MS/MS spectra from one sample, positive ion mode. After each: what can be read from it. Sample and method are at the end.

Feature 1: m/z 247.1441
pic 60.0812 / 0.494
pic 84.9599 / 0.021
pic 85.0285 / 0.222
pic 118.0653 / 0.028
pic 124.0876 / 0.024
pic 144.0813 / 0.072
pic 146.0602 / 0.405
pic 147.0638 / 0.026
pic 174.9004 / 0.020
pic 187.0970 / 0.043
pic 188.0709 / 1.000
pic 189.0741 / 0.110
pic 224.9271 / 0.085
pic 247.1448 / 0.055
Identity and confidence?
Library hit: Hypaphorine; C14H18N2O2; [M+H]+; C[N+](C)(C)C(Cc1c[nH]c2ccccc12)C(=O)[O-]. Belongs to Organic acids and derivatives / Carboxylic acids and derivatives. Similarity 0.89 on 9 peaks. tR 1.7 min.
Peak assignments: m/z 60.0812 C3H10N+ protonated trimethylamine | m/z 118.0653 C8H8N+ (*c1c[nH]c2ccccc12) | m/z 144.0813 C10H10N+ | m/z 146.0602 C9H8NO+ | m/z 188.0709 C11H10NO2+ loss of C3H9N | m/z 247.1448 C14H19N2O2+ precursor

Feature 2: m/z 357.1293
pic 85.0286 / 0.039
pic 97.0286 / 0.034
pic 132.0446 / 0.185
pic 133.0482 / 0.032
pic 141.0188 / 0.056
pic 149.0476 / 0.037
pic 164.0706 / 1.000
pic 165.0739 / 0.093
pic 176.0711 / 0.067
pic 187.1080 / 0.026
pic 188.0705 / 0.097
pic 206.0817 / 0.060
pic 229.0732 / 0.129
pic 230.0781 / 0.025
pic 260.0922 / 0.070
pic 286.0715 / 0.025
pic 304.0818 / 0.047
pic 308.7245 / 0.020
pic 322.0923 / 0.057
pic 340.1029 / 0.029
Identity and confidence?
C15H21N2O8+; most likely C15H17NO8 as [M+NH4]+. No structure assigned. Estimated probability 0.98. tR 1.7 min.
Structure candidates for C15H17NO8 [M+NH4]+, most likely first: 6-Hydroxy-5-methoxyindole glucuronide, COc1cc2cc[nH]c2cc1OC1OC(C(=O)O)C(O)C(O)C1O (0.10) | 5-Hydroxy-6-methoxyindole glucuronide, COc1cc2[nH]ccc2cc1OC1OC(C(=O)O)C(O)C(O)C1O (0.04) | something else (0.86)
Peak assignments: m/z 132.0446 C8H6NO+ | m/z 141.0188 C6H5O4+ | m/z 164.0706 C9H10NO2+ | m/z 176.0711 C10H10NO2+ | m/z 188.0705 C11H10NO2+ | m/z 206.0817 C11H12NO3+ | m/z 229.0732 C13H11NO3+• | m/z 260.0922 C14H14NO4+ loss of CH7NO4 | m/z 304.0818 C15H14NO6+ loss of 2 H2O + NH3 | m/z 322.0923 C15H16NO7+ loss of H2O + NH3

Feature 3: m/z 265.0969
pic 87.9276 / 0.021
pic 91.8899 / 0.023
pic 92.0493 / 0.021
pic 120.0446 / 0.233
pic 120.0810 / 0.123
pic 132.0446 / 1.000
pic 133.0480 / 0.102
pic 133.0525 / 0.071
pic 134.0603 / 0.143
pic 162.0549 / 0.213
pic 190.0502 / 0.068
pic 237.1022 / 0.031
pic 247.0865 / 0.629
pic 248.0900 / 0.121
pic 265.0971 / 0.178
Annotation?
The ion is C16H13N2O2+. Estimated probability 1.00. tR 1.7 min.
Peak assignments: m/z 120.0446 C7H6NO+ | m/z 132.0446 C8H6NO+ | m/z 134.0603 C8H8NO+ | m/z 162.0549 C9H8NO2+ | m/z 247.0865 C16H11N2O+ loss of H2O | m/z 265.0971 C16H13N2O2+ precursor

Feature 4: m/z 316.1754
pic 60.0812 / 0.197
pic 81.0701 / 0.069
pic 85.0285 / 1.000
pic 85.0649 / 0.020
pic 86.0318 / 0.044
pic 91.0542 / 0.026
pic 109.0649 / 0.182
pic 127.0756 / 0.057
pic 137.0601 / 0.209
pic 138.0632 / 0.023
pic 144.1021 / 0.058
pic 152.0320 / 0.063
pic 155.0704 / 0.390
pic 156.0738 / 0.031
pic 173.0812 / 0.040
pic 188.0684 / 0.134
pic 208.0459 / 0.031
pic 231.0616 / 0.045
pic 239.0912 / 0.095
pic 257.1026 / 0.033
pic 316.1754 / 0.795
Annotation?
CAR 8:2;O2, C15H25NO6, [M+H]+; acylcarnitine by its class-specific fragments. Only the carbons, unsaturation and extra oxygens of the chain are known. tR 1.8 min.
Peak assignments: m/z 60.0812 C3H10N+ | m/z 81.0701 C6H9+ | m/z 85.0285 C4H5O2+ | m/z 109.0649 C7H9O+ | m/z 127.0756 C7H11O2+ | m/z 137.0601 C8H9O2+ | m/z 144.1021 C7H14NO2+ | m/z 155.0704 C8H11O3+ | m/z 239.0912 C12H15O5+ loss of C3H11NO | m/z 316.1754 C15H26NO6+ precursor

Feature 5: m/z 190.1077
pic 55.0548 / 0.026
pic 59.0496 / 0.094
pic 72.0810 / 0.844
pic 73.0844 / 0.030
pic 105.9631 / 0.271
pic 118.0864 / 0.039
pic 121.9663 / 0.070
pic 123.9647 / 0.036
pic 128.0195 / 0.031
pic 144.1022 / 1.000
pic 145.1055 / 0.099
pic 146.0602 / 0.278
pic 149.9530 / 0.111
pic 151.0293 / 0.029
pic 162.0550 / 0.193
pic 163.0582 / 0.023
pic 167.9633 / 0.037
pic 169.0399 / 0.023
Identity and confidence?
The ion is C8H16NO4+. Estimated probability 1.00. tR 1.8 min.
Peak assignments: m/z 59.0496 C3H7O+ | m/z 72.0810 C4H10N+ | m/z 144.1022 C7H14NO2+ loss of CH2O2

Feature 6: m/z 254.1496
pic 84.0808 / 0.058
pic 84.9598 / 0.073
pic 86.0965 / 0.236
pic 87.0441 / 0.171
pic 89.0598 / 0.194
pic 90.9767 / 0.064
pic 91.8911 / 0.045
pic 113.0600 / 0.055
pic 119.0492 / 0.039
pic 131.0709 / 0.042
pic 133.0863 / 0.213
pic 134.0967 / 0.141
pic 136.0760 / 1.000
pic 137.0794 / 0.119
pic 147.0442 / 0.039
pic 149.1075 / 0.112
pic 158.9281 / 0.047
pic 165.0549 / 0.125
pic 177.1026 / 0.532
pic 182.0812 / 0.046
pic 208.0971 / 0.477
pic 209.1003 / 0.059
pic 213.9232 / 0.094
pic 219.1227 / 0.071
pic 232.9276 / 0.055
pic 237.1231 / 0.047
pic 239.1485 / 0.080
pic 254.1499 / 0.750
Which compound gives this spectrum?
Ion C12H20N3O3+; neutral C12H19N3O3, RDBE 5; structure open. tR 1.9 min.
Peak assignments: m/z 84.0808 C5H10N+ | m/z 86.0965 C5H12N+ | m/z 87.0441 C4H7O2+ | m/z 113.0600 C6H9O2+ | m/z 131.0709 C6H11O3+ | m/z 134.0967 C9H12N+ | m/z 136.0760 C8H10NO+ | m/z 149.1075 C9H13N2+ | m/z 165.0549 C9H9O3+ loss of C3H11N3 | m/z 177.1026 C10H13N2O+ loss of C2H7NO2 | m/z 182.0812 C9H12NO3+ loss of C3H8N2 | m/z 208.0971 C11H14NO3+ loss of CH6N2 | m/z 237.1231 C12H17N2O3+ loss of NH3 | m/z 254.1499 C12H20N3O3+ precursor

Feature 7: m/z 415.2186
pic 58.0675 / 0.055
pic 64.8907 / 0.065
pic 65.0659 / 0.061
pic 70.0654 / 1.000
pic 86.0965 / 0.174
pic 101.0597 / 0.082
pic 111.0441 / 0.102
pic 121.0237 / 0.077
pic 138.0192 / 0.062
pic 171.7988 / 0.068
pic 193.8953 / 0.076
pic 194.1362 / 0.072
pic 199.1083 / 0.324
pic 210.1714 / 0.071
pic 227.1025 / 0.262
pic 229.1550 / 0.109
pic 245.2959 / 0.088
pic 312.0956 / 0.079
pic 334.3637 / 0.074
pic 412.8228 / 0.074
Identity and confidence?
C18H31N4O7+; most likely C18H30N4O7 as [M+H]+. No structure assigned. Likely class: Polypeptides. Estimated probability 0.94. tR 1.9 min.
Peak assignments: m/z 70.0654 C4H8N+ | m/z 86.0965 C5H12N+ | m/z 101.0597 C5H9O2+ | m/z 111.0441 C6H7O2+ | m/z 121.0237 C2H5N2O4+ | m/z 138.0192 C6H4NO3+ | m/z 199.1083 C9H15N2O3+ | m/z 227.1025 C10H15N2O4+ | m/z 229.1550 C11H21N2O3+

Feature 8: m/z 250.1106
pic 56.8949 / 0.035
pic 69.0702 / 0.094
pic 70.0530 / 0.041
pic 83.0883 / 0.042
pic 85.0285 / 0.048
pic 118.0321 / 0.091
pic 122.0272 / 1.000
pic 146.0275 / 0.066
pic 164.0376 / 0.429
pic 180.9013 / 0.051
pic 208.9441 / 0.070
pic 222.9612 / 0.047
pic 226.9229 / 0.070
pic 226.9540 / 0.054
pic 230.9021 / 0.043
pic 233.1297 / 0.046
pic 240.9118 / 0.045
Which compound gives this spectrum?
C10H20NO4S+; most likely C10H19NO4S as [M+H]+. No structure assigned. Likely class: Carboxylic acids and derivatives. Estimated probability 0.93. tR 1.9 min.
Structure candidates for C10H19NO4S [M+H]+, most likely first: N-acetylfelinine*, CC(=O)NC(CSC(C)(C)CCO)C(=O)O (0.16) | CC(=O)NC(CSCCC(C)(C)O)C(=O)O (0.04) | something else (0.80)
Peak assignments: m/z 69.0702 C5H9+ | m/z 85.0285 C4H5O2+ | m/z 118.0321 C4H8NOS+ | m/z 122.0272 C3H8NO2S+ | m/z 146.0275 C5H8NO2S+ | m/z 164.0376 C5H10NO3S+ loss of C5H10O

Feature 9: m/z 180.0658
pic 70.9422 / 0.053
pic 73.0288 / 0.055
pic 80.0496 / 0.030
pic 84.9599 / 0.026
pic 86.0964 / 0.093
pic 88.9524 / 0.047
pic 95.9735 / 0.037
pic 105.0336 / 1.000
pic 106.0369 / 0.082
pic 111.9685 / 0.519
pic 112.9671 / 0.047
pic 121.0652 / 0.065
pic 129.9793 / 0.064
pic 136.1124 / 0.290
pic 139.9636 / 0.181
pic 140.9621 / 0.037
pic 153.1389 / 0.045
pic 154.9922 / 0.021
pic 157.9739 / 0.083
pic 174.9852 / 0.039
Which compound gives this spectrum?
The ion is C9H10NO3+. Likely class: Benzene and substituted derivatives. Estimated probability 1.00. tR 2.0 min.
Peak assignments: m/z 73.0288 C3H5O2+ | m/z 105.0336 C7H5O+ loss of C2H5NO2 | m/z 121.0652 C8H9O+ loss of CHNO2

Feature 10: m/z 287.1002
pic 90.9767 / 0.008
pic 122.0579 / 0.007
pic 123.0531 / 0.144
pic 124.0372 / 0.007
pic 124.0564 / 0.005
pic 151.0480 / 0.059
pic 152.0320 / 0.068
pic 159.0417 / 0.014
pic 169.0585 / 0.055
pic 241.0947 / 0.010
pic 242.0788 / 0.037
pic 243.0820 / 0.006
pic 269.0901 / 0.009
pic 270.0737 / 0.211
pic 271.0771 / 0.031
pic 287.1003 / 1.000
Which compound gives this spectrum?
C13H16N2O4, seen as [M+Na]+. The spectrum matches Phenylacetylglutamine, N=C(O)CCC(N=C(O)Cc1ccccc1)C(=O)O (MSI level 2). Regioisomers cannot be ruled out by MS2. Compound class: Organic acids and derivatives / Carboxylic acids and derivatives. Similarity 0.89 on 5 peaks. tR 2.0 min.
Peak assignments: m/z 123.0531 C4H8N2NaO+ | m/z 151.0480 C5H8N2NaO2+ | m/z 152.0320 C5H7NNaO3+ | m/z 169.0585 C5H10N2NaO3+ | m/z 270.0737 C13H13NNaO4+ loss of NH3 | m/z 287.1003 C13H16N2NaO4+ precursor

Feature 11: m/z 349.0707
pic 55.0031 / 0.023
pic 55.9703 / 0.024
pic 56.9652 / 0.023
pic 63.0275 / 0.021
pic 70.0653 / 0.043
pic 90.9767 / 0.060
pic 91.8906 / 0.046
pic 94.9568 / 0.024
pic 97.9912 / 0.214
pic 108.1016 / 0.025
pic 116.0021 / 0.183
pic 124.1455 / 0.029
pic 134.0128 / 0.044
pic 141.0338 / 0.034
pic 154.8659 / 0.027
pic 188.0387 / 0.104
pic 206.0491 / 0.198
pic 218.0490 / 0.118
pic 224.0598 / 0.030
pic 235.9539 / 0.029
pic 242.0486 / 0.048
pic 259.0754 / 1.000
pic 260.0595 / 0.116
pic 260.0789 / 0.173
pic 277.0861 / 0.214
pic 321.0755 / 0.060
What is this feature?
Not annotated. tR 2.0 min.

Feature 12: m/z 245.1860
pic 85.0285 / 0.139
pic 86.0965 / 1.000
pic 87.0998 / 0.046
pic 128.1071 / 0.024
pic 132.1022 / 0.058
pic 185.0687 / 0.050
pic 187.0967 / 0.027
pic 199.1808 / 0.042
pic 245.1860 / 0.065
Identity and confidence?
The ion is C12H25N2O3+. Estimated probability 1.00. tR 2.1 min.
Peak assignments: m/z 85.0285 C4H5O2+ | m/z 86.0965 C5H12N+ | m/z 132.1022 C6H14NO2+ | m/z 199.1808 C11H23N2O+ loss of CH2O2 | m/z 245.1860 C12H25N2O3+ precursor

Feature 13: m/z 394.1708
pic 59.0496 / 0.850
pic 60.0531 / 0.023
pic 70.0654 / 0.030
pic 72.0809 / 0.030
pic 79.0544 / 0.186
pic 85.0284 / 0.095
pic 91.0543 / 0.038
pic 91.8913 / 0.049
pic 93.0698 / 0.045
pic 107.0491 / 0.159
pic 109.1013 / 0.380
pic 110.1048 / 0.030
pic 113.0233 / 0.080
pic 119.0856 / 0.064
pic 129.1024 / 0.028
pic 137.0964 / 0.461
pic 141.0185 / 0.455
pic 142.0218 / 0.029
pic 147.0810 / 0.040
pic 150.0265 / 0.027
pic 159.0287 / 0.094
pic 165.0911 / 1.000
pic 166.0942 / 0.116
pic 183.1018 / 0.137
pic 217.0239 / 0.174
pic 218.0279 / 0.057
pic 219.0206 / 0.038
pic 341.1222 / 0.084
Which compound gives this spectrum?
C16H28NO10+; most likely C16H24O10 as [M+NH4]+. No structure assigned. Estimated probability 0.98. tR 2.1 min.
Peak assignments: m/z 59.0496 C3H7O+ | m/z 79.0544 C6H7+ | m/z 85.0284 C4H5O2+ | m/z 93.0698 C7H9+ | m/z 107.0491 C7H7O+ | m/z 109.1013 C8H13+ | m/z 113.0233 C5H5O3+ | m/z 119.0856 C9H11+ | m/z 137.0964 C9H13O+ | m/z 141.0185 C6H5O4+ | m/z 147.0810 C10H11O+ | m/z 159.0287 C6H7O5+ | m/z 165.0911 C10H13O2+ | m/z 183.1018 C10H15O3+ | m/z 341.1222 C16H21O8+ loss of 2 H2O + NH3

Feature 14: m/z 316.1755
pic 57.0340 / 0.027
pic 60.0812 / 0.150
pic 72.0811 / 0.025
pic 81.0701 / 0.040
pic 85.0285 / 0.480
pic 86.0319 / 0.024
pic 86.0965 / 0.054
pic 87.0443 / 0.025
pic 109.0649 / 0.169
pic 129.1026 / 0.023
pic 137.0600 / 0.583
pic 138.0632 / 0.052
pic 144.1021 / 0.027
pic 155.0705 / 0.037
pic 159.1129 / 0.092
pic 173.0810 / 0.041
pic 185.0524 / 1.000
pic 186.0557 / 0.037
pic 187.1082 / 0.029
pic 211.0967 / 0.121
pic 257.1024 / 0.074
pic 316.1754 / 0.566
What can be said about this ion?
acylcarnitine; CAR 8:2;O2; C15H25NO6; [M+H]+. tR 2.1 min.
Peak assignments: m/z 60.0812 C3H10N+ | m/z 81.0701 C6H9+ | m/z 85.0285 C4H5O2+ | m/z 86.0965 C5H12N+ | m/z 109.0649 C7H9O+ | m/z 137.0600 C8H9O2+ | m/z 173.0810 C8H13O4+ | m/z 211.0967 C11H15O4+ | m/z 257.1024 C12H17O6+ loss of C3H9N | m/z 316.1754 C15H26NO6+ precursor

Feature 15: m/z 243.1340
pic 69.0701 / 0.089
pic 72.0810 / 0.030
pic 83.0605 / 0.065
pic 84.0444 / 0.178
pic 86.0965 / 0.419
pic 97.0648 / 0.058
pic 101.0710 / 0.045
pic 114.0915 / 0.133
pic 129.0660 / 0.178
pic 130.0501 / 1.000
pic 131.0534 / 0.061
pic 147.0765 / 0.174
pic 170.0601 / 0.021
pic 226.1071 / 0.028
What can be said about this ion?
C11H19N2O4+; most likely C11H18N2O4 as [M+H]+. No structure assigned. Likely class: Carboxylic acids and derivatives. Estimated probability 0.73. tR 2.1 min.
Peak assignments: m/z 69.0701 C5H9+ | m/z 83.0605 C4H7N2+ | m/z 84.0444 C4H6NO+ | m/z 86.0965 C5H12N+ | m/z 97.0648 C6H9O+ | m/z 101.0710 C4H9N2O+ | m/z 114.0915 C6H12NO+ | m/z 129.0660 C5H9N2O2+ | m/z 130.0501 C5H8NO3+ | m/z 147.0765 C5H11N2O3+ loss of C6H8O

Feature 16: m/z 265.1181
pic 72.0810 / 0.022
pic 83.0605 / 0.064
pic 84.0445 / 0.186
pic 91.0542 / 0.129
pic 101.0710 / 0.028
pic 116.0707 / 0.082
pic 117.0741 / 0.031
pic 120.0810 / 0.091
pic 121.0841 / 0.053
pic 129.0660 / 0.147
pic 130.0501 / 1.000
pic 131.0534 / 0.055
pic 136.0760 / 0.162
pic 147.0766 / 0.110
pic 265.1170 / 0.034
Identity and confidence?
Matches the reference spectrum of Phenylacetylglutamine. Formula C13H16N2O4, ion [M+H]+, structure N=C(O)CCC(N=C(O)Cc1ccccc1)C(=O)O. Compound class: Organic acids and derivatives > Carboxylic acids and derivatives. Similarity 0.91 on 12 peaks. tR 2.1 min.
Peak assignments: m/z 83.0605 C4H7N2+ | m/z 84.0445 C4H6NO+ | m/z 91.0542 C7H7+ benzyl/tropylium | m/z 101.0710 C4H9N2O+ | m/z 129.0660 C5H9N2O2+ | m/z 130.0501 C5H8NO3+ (*C(CCC(=N)O)C(=O)O) | m/z 136.0760 C8H10NO+ (*N=C(O)Cc1ccccc1) | m/z 147.0766 C5H11N2O3+ | m/z 265.1170 C13H17N2O4+ precursor

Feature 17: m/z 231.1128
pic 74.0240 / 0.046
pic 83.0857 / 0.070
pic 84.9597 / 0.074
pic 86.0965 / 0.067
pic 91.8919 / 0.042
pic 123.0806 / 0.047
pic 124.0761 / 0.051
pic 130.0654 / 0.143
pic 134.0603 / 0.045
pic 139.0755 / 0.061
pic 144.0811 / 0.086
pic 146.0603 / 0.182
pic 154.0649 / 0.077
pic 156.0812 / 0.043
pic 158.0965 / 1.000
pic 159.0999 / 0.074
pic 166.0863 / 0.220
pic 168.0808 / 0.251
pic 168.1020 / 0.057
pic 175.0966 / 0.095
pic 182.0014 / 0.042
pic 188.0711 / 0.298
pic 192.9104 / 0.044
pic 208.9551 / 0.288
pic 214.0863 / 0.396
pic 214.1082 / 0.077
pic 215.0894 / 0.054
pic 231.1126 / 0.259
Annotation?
[M+H]+ of C13H14N2O2. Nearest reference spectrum Tetrahydroharman-3-carboxylic acid, CC1NC(C(=O)O)Cc2c1[nH]c1ccccc21; the fit is partial, so an isomer is as likely. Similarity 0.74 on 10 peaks. tR 2.2 min.
Peak assignments: m/z 74.0240 C2H4NO2+ | m/z 130.0654 C9H8N+ | m/z 144.0811 C10H10N+ loss of C3H5NO2 | m/z 146.0603 C9H8NO+ loss of C4H7NO | m/z 154.0649 C11H8N+ loss of C2H7NO2 | m/z 158.0965 C11H12N+ loss of C2H3NO2 | m/z 168.0808 C12H10N+ loss of CH5NO2 | m/z 188.0711 C11H10NO2+ loss of C2H5N | m/z 214.0863 C13H12NO2+ loss of NH3 | m/z 231.1126 C13H15N2O2+ precursor

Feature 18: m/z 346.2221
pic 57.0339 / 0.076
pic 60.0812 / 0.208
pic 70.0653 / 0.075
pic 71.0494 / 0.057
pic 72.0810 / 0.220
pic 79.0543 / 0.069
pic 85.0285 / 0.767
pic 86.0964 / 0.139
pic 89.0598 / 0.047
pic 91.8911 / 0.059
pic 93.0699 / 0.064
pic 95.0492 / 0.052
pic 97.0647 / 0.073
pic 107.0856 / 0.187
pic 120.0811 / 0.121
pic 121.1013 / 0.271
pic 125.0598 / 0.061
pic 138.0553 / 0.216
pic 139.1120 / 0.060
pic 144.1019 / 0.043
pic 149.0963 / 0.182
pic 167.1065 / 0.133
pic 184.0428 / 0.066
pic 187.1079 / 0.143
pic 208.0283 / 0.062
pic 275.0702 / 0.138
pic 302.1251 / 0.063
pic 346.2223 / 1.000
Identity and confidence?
acylcarnitine; CAR 10:1;O2; C17H31NO6; [M+H]+. Only the carbons, unsaturation and extra oxygens of the chain are known. tR 2.2 min.
Peak assignments: m/z 57.0339 C3H5O+ | m/z 60.0812 C3H10N+ | m/z 70.0653 C4H8N+ | m/z 71.0494 C4H7O+ | m/z 72.0810 C4H10N+ | m/z 79.0543 C6H7+ | m/z 85.0285 C4H5O2+ | m/z 86.0964 C5H12N+ | m/z 89.0598 C4H9O2+ | m/z 93.0699 C7H9+ | m/z 95.0492 C6H7O+ | m/z 97.0647 C6H9O+ | m/z 107.0856 C8H11+ | m/z 120.0811 C8H10N+ | m/z 121.1013 C9H13+ | m/z 125.0598 C7H9O2+ | m/z 138.0553 C7H8NO2+ | m/z 139.1120 C9H15O+ | m/z 144.1019 C7H14NO2+ | m/z 149.0963 C10H13O+ | m/z 167.1065 C10H15O2+ | m/z 346.2223 C17H32NO6+ precursor

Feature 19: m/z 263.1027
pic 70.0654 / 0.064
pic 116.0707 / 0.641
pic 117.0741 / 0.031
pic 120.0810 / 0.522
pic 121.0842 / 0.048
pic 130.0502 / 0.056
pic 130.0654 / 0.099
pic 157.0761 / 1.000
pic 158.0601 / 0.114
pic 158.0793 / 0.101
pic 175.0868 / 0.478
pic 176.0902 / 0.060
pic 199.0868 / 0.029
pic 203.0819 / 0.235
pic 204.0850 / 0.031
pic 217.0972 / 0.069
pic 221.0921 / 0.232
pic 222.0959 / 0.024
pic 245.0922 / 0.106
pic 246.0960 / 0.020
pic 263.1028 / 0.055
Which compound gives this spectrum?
The ion is C13H15N2O4+. Estimated probability 0.92. tR 2.2 min.
Structure candidates for C13H14N2O4 [M+H]+, most likely first: CC(=O)N1C(C(=O)O)CC2(O)c3ccccc3NC12 (0.16) | something else (0.84)
Peak assignments: m/z 70.0654 C4H8N+ | m/z 116.0707 C5H10NO2+ | m/z 120.0810 C8H10N+ | m/z 130.0502 C5H8NO3+ | m/z 130.0654 C9H8N+ | m/z 157.0761 C10H9N2+ | m/z 158.0601 C10H8NO+ | m/z 175.0868 C10H11N2O+ loss of C3H4O3 | m/z 203.0819 C11H11N2O2+ loss of C2H4O2 | m/z 217.0972 C12H13N2O2+ loss of CH2O2 | m/z 221.0921 C11H13N2O3+ loss of C2H2O | m/z 245.0922 C13H13N2O3+ loss of H2O | m/z 263.1028 C13H15N2O4+ precursor

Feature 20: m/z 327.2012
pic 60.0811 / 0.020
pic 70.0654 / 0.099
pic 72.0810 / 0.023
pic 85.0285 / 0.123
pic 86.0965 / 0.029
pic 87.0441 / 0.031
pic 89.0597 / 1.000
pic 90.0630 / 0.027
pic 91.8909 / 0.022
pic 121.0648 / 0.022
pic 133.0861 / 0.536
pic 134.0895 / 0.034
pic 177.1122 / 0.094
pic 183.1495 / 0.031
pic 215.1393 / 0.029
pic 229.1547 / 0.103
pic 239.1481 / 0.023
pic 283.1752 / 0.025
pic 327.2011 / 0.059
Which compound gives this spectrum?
Best structure, with high confidence: heptaethylene glycol, OCCOCCOCCOCCOCCOCCOCCO (C14H30O8, [M+H]+). Likely class: Organooxygen compounds. Estimated probability 0.91. tR 2.2 min.
Structure candidates for C14H30O8 [M+H]+, most likely first: heptaethylene glycol, OCCOCCOCCOCCOCCOCCOCCO (0.91) | something else (0.09)
Peak assignments: m/z 85.0285 C4H5O2+ | m/z 89.0597 C4H9O2+ (*CCOCCO) | m/z 133.0861 C6H13O3+ (*CCOCCOCCO) | m/z 177.1122 C8H17O4+ (*CCOCCOCCOCCO) | m/z 327.2011 C14H31O8+ precursor

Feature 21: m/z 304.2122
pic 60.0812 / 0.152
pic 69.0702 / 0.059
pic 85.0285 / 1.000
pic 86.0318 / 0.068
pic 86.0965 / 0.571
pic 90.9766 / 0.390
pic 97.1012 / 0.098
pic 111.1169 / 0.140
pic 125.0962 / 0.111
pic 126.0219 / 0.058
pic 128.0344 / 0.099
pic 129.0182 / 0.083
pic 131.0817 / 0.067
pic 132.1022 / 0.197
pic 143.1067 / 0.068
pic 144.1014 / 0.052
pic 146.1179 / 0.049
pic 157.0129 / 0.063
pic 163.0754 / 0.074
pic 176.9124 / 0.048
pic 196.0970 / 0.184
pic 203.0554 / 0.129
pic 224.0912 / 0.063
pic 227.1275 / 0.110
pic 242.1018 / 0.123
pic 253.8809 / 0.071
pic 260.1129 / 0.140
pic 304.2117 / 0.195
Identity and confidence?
Level 3: CAR 8:0;O | C15H29NO5 | [M+H]+. The places of the oxygens and of any double bond are not determined. tR 2.2 min.
Peak assignments: m/z 60.0812 C3H10N+ | m/z 69.0702 C5H9+ | m/z 85.0285 C4H5O2+ | m/z 86.0965 C5H12N+ | m/z 97.1012 C7H13+ | m/z 111.1169 C8H15+ | m/z 125.0962 C8H13O+ | m/z 128.0344 C5H6NO3+ | m/z 129.0182 C5H5O4+ | m/z 132.1022 C6H14NO2+ | m/z 143.1067 C8H15O2+ | m/z 144.1014 C7H14NO2+ | m/z 146.1179 C7H16NO2+ | m/z 163.0754 C10H11O2+ | m/z 227.1275 C12H19O4+ loss of C3H11NO | m/z 304.2117 C15H30NO5+ precursor

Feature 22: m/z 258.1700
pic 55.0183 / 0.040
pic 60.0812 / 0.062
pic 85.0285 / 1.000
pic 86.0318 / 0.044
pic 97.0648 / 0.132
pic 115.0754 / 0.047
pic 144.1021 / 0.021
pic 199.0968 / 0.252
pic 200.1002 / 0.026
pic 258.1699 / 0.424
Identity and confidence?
[M+H]+ of CAR 6:1, C13H23NO4 (rule-based lipid annotation). Double-bond position and branching are not determined. tR 2.2 min.
Peak assignments: m/z 60.0812 C3H10N+ | m/z 85.0285 C4H5O2+ | m/z 97.0648 C6H9O+ | m/z 115.0754 C6H11O2+ | m/z 199.0968 C10H15O4+ loss of C3H9N | m/z 258.1699 C13H24NO4+ precursor

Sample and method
Organism or sample type: Homo sapiens
Mass spectrometer: Q Exactive
Preparation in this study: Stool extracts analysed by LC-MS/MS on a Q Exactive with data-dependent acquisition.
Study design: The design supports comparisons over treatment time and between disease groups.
Sample: clinical group: Crohn's disease; time: week 2; material: feces
Data set: Untargeted Metabolomics Samples UCSD
